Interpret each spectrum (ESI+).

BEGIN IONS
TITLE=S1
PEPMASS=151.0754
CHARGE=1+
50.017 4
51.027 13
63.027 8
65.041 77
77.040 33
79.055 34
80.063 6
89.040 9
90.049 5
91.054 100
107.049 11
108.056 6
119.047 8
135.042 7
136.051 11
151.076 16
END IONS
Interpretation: Ion formula C9H11O2+; adduct and structure open. Eluted at 5.1 min.
Fragment ions: m/z 79.055 C6H7+ (loss of C3H4O2); m/z 91.054 C7H7+ (loss of C2H4O2); m/z 107.049 C7H7O+ (loss of C2H4O); m/z 151.076 C9H11O2+ (precursor)

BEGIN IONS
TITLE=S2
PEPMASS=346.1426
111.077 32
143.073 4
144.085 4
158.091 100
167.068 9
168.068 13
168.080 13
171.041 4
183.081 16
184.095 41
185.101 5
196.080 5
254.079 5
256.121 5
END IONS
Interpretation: Unknown. Eluted at 5.4 min.

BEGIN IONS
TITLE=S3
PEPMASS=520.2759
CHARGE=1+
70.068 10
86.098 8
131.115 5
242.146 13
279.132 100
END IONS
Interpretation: Ion formula C25H38N5O7+; adduct and structure open. Eluted at 5.4 min.
Fragment ions: m/z 242.146 C6H20N5O5+

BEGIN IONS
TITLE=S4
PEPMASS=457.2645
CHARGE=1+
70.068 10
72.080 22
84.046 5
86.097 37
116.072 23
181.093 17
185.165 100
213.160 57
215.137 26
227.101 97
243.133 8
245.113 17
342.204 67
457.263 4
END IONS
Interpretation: Ion C21H37N4O7+, likely [M+H]+ of C21H36N4O7; structure open. Eluted at 5.2 min.
Candidates for C21H36N4O7 [M+H]+, with the chance of each: CC(C)CC(NC(=O)C(N)C(C)C)C(=O)NC(CCC(=O)O)C(=O)N1CCCC1C(=O)O (in silico): 0.08; CCC(C)C(NC(=O)C(N)C(C)C)C(=O)NC(CCC(=O)O)C(=O)N1CCCC1C(=O)O (in silico): 0.05; something else: 0.87
Fragment ions: m/z 72.080 C4H10N+; m/z 84.046 C4H6NO+; m/z 86.097 C5H12N+; m/z 181.093 C4H13N4O4+; m/z 185.165 C10H21N2O+; m/z 213.160 C11H21N2O2+; m/z 243.133 C11H19N2O4+; m/z 245.113 C10H17N2O5+; m/z 342.204 C16H28N3O5+; m/z 457.263 C21H37N4O7+ (precursor)

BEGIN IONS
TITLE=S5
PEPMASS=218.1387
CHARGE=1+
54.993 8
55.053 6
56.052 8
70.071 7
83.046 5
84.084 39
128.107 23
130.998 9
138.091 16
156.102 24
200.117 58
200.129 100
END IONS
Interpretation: Ion formula C10H20NO4+; adduct and structure open. Eluted at 5.2 min.
Fragment ions: m/z 128.107 C7H14NO+ (loss of C3H6O3); m/z 138.091 C8H12NO+ (loss of C2H8O3); m/z 156.102 C8H14NO2+ (loss of C2H6O2); m/z 200.129 C10H18NO3+ (loss of H2O)

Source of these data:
Source given for the study: vinegar
MS platform: Agilent 5977B,  TripleTOF5600
Material: commercial vinegar
Dataset: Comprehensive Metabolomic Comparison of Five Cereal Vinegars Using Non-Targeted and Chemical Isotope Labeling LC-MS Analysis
